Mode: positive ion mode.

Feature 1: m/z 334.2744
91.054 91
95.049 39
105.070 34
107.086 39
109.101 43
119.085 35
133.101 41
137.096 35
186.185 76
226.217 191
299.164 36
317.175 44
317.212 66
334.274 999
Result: The ion is C21H36NO2+. (p = 1.00). Observed at 552 s.

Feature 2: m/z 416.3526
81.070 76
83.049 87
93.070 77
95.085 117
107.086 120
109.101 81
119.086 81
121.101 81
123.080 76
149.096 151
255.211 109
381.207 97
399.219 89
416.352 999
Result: The ion is C27H46NO2+. (p = 1.00). Observed at 567 s.

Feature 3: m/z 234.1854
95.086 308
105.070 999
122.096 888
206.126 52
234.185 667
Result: Likely formula C15H23NO ([M+H]+, ion C15H24NO+). Class: Fatty Acyls. (p = 0.98). Observed at 574 s.

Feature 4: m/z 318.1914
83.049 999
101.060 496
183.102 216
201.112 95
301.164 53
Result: The ion is C15H28NO6+. (p = 1.00). Observed at 581 s.

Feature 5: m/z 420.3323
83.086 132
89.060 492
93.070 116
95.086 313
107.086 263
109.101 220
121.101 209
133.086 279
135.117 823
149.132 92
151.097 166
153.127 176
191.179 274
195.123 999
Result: Likely formula C22H42O6 ([M+NH4]+, ion C22H46NO6+). (p = 0.91). Observed at 584 s.

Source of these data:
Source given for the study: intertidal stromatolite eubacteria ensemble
Instrument: Q Exactive
Sample: setting: stromatolite barrage pool; material: pool water (dissolved organic matter); method: C18 reverse phase, positive ESI, Q Exactive; site: S6
Study: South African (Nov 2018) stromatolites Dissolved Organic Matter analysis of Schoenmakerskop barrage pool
